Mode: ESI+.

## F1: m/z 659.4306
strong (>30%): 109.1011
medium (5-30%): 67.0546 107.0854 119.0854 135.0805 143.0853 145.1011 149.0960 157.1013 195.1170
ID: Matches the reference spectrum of Fucoxanthin. Formula C42H58O6, ion [M+H]+, structure CC1(C)CC(O)CC2(C)OC12CC(=O)C(C)=CC=CC(C)=CC=CC=C(C)C=CC=C(C)C=C=C1C(C)(C)CC(OC(C)=O)CC1(C)O. Stereochemistry is not determined. tR 7.9 min.
Peaks: m/z 67.0546 C5H7+ | m/z 107.0854 C8H11+ | m/z 109.1011 C8H13+ | m/z 119.0854 C9H11+ | m/z 135.0805 C9H11O+ | m/z 143.0853 C11H11+ | m/z 145.1011 C11H13+ | m/z 149.0960 C10H13O+ | m/z 157.1013 C12H13+ | m/z 195.1170 C15H15+

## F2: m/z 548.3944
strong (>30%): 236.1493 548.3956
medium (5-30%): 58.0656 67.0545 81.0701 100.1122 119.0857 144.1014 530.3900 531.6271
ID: LDGTS 22:5, C32H53NO6, [M+H]+; lyso-DGTS or lyso-DGTA betaine lipid by its class-specific fragments. The chain is known only by its carbons and double bonds. tR 6.6 min.
Peaks: m/z 58.0656 C3H8N+ | m/z 67.0545 C5H7+ | m/z 81.0701 C6H9+ | m/z 100.1122 C6H14N+ | m/z 119.0857 C9H11+ | m/z 144.1014 C7H14NO2+ | m/z 236.1493 C10H22NO5+ | m/z 548.3956 C32H54NO6+ precursor

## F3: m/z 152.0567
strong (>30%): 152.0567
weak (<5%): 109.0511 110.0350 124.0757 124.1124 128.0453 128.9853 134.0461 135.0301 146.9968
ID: Composition C5H6N5O+; not identified further. Class: Imidazopyrimidines. (p = 1.00). tR 0.4 min.
Peaks: m/z 109.0511 C4H5N4+ (HNCO lost) | m/z 110.0350 C4H4N3O+ (CH2N2 lost) | m/z 134.0461 C5H4N5+ (H2O lost) | m/z 135.0301 C5H3N4O+ (NH3 lost) | m/z 152.0567 C5H6N5O+ precursor

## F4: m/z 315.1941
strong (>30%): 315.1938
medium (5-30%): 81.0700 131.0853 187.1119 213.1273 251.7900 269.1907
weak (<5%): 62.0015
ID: Composition C18H28NaO3+; not identified further. This ion alone may not settle the call. (p = 0.90). tR 6.0 min.
Peaks: m/z 81.0700 C6H9+ | m/z 131.0853 C10H11+ | m/z 187.1119 C13H15O+ | m/z 213.1273 C15H17O+ | m/z 315.1938 C18H28NaO3+ precursor

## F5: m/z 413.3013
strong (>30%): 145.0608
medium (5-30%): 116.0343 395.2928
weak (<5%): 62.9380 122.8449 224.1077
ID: Composition C22H41N2O5+; not identified further. This ion alone may not settle the call. (p = 0.92). tR 6.3 min.
Peaks: m/z 116.0343 C4H6NO3+ | m/z 145.0608 C5H9N2O3+

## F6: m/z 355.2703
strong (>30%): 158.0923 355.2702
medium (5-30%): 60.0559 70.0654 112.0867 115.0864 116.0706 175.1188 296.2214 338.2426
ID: C18H35N4O3+; most likely C18H34N4O3 as [M+H]+. No structure assigned. (p = 0.96). tR 4.6 min.
Peaks: m/z 70.0654 C4H8N+ | m/z 112.0867 C5H10N3+ | m/z 115.0864 C5H11N2O+ | m/z 116.0706 C5H10NO2+ | m/z 158.0923 C6H12N3O2+ | m/z 175.1188 C6H15N4O2+ | m/z 296.2214 C17H30NO3+ (CH5N3 lost) | m/z 355.2702 C18H35N4O3+ precursor

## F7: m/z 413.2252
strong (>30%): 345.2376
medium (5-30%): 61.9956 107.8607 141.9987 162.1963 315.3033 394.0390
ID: Unknown. tR 7.0 min.

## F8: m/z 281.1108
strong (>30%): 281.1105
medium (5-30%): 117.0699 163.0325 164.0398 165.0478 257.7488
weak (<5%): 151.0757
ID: C17H17N2S+; most likely C17H16N2S as [M+H]+. No structure assigned. (p = 0.72). tR 3.7 min.
Peaks: m/z 117.0699 C9H9+ | m/z 163.0325 C8H7N2S+ | m/z 164.0398 C8H8N2S+• | m/z 165.0478 C8H9N2S+ | m/z 281.1105 C17H17N2S+ precursor

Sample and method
Source given for the study: environmental samples
Mass spectrometer: Q Exactive
Method: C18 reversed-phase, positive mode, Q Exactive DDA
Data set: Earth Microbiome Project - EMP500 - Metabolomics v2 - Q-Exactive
